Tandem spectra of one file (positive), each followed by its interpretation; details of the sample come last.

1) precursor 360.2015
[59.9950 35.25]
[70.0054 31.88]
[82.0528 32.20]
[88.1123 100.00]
The ion is C17H30NO7+. This ion alone may not settle the call. Elutes at 252 s. CE 30.
Peak assignments: 88.1123 C5H14N+

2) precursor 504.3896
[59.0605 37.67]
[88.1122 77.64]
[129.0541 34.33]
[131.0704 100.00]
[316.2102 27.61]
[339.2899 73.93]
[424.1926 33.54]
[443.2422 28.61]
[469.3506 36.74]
The ion is C27H54NO7+. Elutes at 253 s. CE 30.
Peak assignments: 469.3506 C27H49O6+ | 339.2899 C21H39O3+ | 131.0704 C6H11O3+ | 129.0541 C6H9O3+

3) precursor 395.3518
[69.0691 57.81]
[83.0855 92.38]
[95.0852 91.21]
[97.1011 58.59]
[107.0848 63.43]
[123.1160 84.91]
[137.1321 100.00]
The ion is C25H47O3+. Elutes at 254 s. CE 30.
Peak assignments: 137.1321 C10H17+ | 123.1160 C9H15+ | 107.0848 C8H11+ | 97.1011 C7H13+ | 95.0852 C7H11+ | 83.0855 C6H11+ | 69.0691 C5H9+

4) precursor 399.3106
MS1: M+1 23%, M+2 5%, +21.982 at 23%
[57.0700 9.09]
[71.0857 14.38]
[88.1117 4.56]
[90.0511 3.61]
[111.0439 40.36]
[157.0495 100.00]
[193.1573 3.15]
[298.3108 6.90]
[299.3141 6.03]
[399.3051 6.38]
Ion C23H43O5+, likely [M+H]+ of C23H42O5; structure open. Class: Fatty Acyls. Elutes at 261 s. CE 30.
Peak assignments: 157.0495 C7H9O4+ | 111.0439 C6H7O2+ | 71.0857 C5H11+ | 57.0700 C4H9+

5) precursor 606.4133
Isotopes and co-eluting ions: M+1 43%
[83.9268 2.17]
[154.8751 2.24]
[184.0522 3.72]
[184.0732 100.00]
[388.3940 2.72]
The ion is C31H61NO8P+. Class: Glycerophospholipids. Elutes at 273 s. CE 30.
Peak assignments: 184.0732 C5H15NO4P+

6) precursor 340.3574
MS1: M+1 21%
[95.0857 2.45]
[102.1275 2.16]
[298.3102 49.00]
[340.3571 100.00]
The ion is C22H46NO+. Elutes at 274 s. CE 30.
Peak assignments: 340.3571 precursor | 298.3102 C19H40NO+ | 102.1275 C6H16N+ | 95.0857 C7H11+

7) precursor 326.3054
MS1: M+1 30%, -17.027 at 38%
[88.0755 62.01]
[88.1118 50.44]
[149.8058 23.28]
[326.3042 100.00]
The ion is C20H40NO2+. Elutes at 276 s. CE 30.
Peak assignments: 326.3042 precursor | 88.1118 C5H14N+ | 88.0755 C4H10NO+

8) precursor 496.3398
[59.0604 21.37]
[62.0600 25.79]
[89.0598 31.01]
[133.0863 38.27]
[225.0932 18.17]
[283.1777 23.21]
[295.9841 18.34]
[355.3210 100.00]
The ion is C24H51NO7P+. Class: Glycerophospholipids. Elutes at 277 s. CE 30.
Peak assignments: 355.3210 C22H43O3+ | 62.0600 C2H8NO+

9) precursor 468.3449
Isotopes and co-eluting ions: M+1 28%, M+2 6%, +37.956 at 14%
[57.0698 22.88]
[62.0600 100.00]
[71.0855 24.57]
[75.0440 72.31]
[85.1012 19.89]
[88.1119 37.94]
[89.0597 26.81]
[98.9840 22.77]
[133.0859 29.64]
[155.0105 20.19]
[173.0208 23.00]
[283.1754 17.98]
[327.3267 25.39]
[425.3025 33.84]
The ion is C23H51NO6P+. Class: Glycerophospholipids. Elutes at 278 s. CE 30.
Peak assignments: 425.3025 C21H46O6P+ | 173.0208 C3H10O6P+ | 155.0105 C3H8O5P+ | 98.9840 H4O4P+ | 88.1119 C5H14N+ | 85.1012 C6H13+ | 75.0440 C3H7O2+ | 71.0855 C5H11+ | 62.0600 C2H8NO+ | 57.0698 C4H9+

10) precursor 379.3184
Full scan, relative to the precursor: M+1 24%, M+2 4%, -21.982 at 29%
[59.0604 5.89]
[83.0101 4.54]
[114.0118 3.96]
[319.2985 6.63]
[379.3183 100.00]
Ion C22H44NaO3+, likely [M+Na]+ of C22H44O3; structure open. This ion alone may not settle the call. Elutes at 293 s. CE 30.
Peak assignments: 379.3183 precursor | 319.2985 C22H39O+ | 83.0101 C2H4NaO2+

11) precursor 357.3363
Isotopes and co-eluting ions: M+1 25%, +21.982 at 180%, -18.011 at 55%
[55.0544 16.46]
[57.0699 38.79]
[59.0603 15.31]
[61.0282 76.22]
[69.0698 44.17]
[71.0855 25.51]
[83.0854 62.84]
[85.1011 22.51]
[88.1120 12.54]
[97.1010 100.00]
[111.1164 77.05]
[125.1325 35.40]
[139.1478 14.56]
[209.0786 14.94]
Ion C22H45O3+, likely [M+H]+ of C22H44O3; structure open. Elutes at 295 s. CE 30.
Peak assignments: 139.1478 C10H19+ | 125.1325 C9H17+ | 111.1164 C8H15+ | 97.1010 C7H13+ | 85.1011 C6H13+ | 83.0854 C6H11+ | 71.0855 C5H11+ | 69.0698 C5H9+ | 61.0282 C2H5O2+ | 57.0699 C4H9+ | 55.0544 C4H7+
Chance of each structure for C22H44O3 [M+H]+: 20-hydroxyicosyl acetate, CC(=O)OCCCCCCCCCCCCCCCCCCCCO: 0.23 | other: 0.77

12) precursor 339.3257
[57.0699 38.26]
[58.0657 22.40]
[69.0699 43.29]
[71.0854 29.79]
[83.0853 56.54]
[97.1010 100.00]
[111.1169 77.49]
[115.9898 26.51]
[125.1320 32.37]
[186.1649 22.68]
The ion is C22H43O2+. Elutes at 295 s. CE 30.
Peak assignments: 125.1320 C9H17+ | 111.1169 C8H15+ | 97.1010 C7H13+ | 83.0853 C6H11+ | 71.0854 C5H11+ | 69.0699 C5H9+ | 57.0699 C4H9+

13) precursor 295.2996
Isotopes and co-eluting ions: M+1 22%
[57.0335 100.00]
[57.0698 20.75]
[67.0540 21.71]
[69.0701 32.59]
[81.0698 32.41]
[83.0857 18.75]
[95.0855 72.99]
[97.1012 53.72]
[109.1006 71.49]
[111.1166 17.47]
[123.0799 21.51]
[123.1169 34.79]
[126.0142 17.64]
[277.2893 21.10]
The ion is C20H39O+. Elutes at 296 s. CE 30.
Peak assignments: 277.2893 C20H37+ | 123.1169 C9H15+ | 111.1166 C8H15+ | 109.1006 C8H13+ | 97.1012 C7H13+ | 95.0855 C7H11+ | 83.0857 C6H11+ | 81.0698 C6H9+ | 69.0701 C5H9+ | 67.0540 C5H7+ | 57.0698 C4H9+ | 57.0335 C3H5O+

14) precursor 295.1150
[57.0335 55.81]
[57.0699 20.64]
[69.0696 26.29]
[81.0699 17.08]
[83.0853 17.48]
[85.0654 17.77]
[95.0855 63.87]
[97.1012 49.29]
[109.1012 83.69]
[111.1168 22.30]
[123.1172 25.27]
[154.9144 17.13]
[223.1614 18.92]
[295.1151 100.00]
The ion is C13H20NaO6+. This ion alone may not settle the call. Elutes at 300 s. CE 30.
Peak assignments: 295.1151 precursor | 123.1172 C9H15+ | 111.1168 C8H15+ | 109.1012 C8H13+ | 97.1012 C7H13+ | 95.0855 C7H11+ | 85.0654 C5H9O+ | 83.0853 C6H11+ | 81.0699 C6H9+ | 69.0696 C5H9+ | 57.0699 C4H9+ | 57.0335 C3H5O+

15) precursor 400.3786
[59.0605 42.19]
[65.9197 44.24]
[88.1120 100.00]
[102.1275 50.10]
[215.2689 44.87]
The ion is C24H50NO3+. Elutes at 303 s. CE 30.
Peak assignments: 102.1275 C6H16N+ | 88.1120 C5H14N+

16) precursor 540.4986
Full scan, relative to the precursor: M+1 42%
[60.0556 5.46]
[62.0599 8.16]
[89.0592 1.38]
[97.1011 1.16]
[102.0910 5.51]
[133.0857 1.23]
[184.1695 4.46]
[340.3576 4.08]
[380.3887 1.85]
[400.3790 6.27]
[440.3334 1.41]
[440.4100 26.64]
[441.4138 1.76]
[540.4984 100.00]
Tentative composition C33H66NO4+. Elutes at 318 s. CE 30.
Peak assignments: 540.4984 precursor | 440.4100 C27H54NO3+ | 400.3790 C24H50NO3+ | 380.3887 C25H50NO+ | 340.3576 C22H46NO+ | 184.1695 C11H22NO+ | 102.0910 C5H12NO+ | 97.1011 C7H13+ | 62.0599 C2H8NO+

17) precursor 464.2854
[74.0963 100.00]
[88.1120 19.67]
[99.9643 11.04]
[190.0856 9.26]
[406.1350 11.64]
The ion is C22H42NO9+. This ion alone may not settle the call. Elutes at 319 s. CE 30.
Peak assignments: 190.0856 C11H12NO2+ | 88.1120 C5H14N+ | 74.0963 C4H12N+

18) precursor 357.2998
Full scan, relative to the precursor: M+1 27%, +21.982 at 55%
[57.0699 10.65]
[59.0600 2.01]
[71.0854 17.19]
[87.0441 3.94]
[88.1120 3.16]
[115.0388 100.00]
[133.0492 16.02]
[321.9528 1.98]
Ion C21H41O4+, likely [M+H]+ of C21H40O4; structure open. Class: Fatty Acyls. Elutes at 326 s. CE 30.
Peak assignments: 133.0492 C5H9O4+ | 115.0388 C5H7O3+ | 71.0854 C5H11+ | 57.0699 C4H9+
Chance of each structure for C21H40O4 [M+H]+: bis(2-ethylhexyl) pentanedioate, CCCCC(CC)COC(=O)CCCC(=O)OCC(CC)CCCC: 0.14 | bis(2-ethylhexyl) 2-methylbutanedioate, CCCCC(CC)COC(=O)CC(C)C(=O)OCC(CC)CCCC: 0.03 | other: 0.83

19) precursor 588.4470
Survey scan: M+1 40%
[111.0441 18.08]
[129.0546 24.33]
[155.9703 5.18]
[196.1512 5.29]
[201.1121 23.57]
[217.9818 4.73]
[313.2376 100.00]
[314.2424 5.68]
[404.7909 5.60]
Ion C32H62NO8+, likely [M+NH4]+ of C32H58O8; structure open. Elutes at 326 s. CE 30.
Peak assignments: 313.2376 C18H33O4+ | 201.1121 C10H17O4+ | 129.0546 C6H9O3+ | 111.0441 C6H7O2+

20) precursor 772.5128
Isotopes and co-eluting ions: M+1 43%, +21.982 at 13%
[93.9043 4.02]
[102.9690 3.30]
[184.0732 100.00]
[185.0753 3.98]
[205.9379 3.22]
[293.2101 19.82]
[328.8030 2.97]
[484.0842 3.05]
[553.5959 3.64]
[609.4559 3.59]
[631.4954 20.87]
The ion is C41H75NO10P+. Class: Glycerophospholipids. Elutes at 332 s. CE 30.
Peak assignments: 293.2101 C18H29O3+ | 184.0732 C5H15NO4P+

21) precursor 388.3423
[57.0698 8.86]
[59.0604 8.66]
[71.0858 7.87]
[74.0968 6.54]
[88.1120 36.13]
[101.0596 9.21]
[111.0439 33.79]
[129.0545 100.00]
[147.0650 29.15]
The ion is C22H46NO4+. Class: Fatty Acyls. Elutes at 336 s. CE 30.
Peak assignments: 147.0650 C6H11O4+ | 129.0545 C6H9O3+ | 111.0439 C6H7O2+ | 101.0596 C5H9O2+ | 71.0858 C5H11+ | 57.0698 C4H9+

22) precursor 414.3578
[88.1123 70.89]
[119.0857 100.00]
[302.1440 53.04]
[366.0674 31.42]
The ion is C24H48NO4+. Elutes at 337 s. CE 30.
Peak assignments: 119.0857 C9H11+ | 88.1123 C5H14N+

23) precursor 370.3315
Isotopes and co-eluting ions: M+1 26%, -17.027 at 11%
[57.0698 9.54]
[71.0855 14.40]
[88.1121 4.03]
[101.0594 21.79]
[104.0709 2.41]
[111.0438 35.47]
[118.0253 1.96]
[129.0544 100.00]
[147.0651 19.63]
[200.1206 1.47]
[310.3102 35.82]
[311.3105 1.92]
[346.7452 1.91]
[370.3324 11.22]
The ion is C22H44NO3+. Class: Fatty Acyls. Elutes at 338 s. CE 30.
Peak assignments: 370.3324 precursor | 310.3102 C20H40NO+ | 129.0544 C6H9O3+ | 111.0438 C6H7O2+ | 101.0594 C5H9O2+ | 88.1121 C5H14N+ | 71.0855 C5H11+ | 57.0698 C4H9+

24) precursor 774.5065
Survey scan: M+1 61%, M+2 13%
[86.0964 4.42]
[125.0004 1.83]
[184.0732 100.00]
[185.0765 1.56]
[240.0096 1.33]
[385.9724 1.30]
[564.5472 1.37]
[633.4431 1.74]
Level 3: PC 36:8 | C44H72NO8P | [M+H]+. Elutes at 343 s. CE 30.
Peak assignments: 184.0732 C5H15NO4P+ | 86.0964 C5H12N+

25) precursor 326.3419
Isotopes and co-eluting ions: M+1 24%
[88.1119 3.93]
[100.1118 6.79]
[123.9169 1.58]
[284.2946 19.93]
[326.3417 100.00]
The ion is C21H44NO+. Elutes at 365 s. CE 30.
Peak assignments: 326.3417 precursor | 284.2946 C18H38NO+ | 100.1118 C6H14N+ | 88.1119 C5H14N+

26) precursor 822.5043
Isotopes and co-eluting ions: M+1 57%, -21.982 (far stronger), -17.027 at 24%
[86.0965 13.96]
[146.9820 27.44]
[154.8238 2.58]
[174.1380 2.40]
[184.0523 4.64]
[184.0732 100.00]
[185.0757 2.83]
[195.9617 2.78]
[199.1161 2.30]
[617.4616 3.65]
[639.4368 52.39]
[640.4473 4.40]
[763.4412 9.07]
The ion is C46H74NNaO8P+. Class: Glycerophospholipids. Elutes at 366 s. CE 30.
Peak assignments: 146.9820 C2H5NaO4P+ | 86.0965 C5H12N+

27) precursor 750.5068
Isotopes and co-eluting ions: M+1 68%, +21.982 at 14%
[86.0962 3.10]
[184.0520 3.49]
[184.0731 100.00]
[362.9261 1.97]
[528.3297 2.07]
PC 34:6, C42H72NO8P, [M+H]+; phosphatidylcholine by its class-specific fragments. Sum composition; the individual chains are not resolved. Elutes at 370 s. CE 30.
Peak assignments: 184.0731 C5H15NO4P+

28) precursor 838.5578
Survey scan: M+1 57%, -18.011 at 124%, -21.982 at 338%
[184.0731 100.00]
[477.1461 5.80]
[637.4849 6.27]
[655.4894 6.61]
The ion is C44H82NNaO10P+. This ion alone may not settle the call. Elutes at 370 s. CE 30.

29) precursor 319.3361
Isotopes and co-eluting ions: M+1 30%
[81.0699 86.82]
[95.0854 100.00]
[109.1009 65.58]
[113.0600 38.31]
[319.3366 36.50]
The ion is C23H43+. Elutes at 377 s. CE 30.
Peak assignments: 319.3366 precursor | 109.1009 C8H13+ | 95.0854 C7H11+ | 81.0699 C6H9+

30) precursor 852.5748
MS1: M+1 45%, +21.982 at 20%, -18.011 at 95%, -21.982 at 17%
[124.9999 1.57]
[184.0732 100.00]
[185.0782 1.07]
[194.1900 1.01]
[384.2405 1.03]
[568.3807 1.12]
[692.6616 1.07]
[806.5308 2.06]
The ion is C47H83NO10P+. Elutes at 379 s. CE 30.
Peak assignments: 184.0732 C5H15NO4P+

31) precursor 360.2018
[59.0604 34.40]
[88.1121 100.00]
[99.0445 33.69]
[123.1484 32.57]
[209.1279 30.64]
The ion is C17H30NO7+. This ion alone may not settle the call. Elutes at 380 s. CE 30.
Peak assignments: 99.0445 C5H7O2+ | 88.1121 C5H14N+

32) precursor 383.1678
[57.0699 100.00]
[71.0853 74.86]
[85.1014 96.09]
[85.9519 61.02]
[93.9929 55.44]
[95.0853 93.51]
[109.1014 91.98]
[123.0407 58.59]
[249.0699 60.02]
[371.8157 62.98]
The ion is C17H28NaO8+. This ion alone may not settle the call. Elutes at 388 s. CE 30.
Peak assignments: 123.0407 C5H8NaO2+ | 109.1014 C8H13+ | 95.0853 C7H11+ | 85.1014 C6H13+ | 71.0853 C5H11+ | 57.0699 C4H9+

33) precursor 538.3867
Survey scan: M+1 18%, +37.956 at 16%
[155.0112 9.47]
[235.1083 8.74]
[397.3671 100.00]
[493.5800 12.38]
The ion is C27H57NO7P+. Class: Glycerophospholipids. Elutes at 390 s. CE 30.
Peak assignments: 397.3671 C25H49O3+ | 235.1083 C10H20O4P+

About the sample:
Source: Caenorhabditis elegans
Mass spectrometer: Thermo Orbitrap ID-X Tribrid
Study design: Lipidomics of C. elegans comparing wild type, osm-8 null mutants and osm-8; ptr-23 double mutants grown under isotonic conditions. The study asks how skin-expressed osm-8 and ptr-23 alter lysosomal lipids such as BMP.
Genotype: osm-8(dr170) mutant
Medium: NGM plates with OP50, 51 mM NaCl
Material: whole worms (day 1 adults)
Method: positive mode lipidomics, C18
Time: day 1 adult
Title: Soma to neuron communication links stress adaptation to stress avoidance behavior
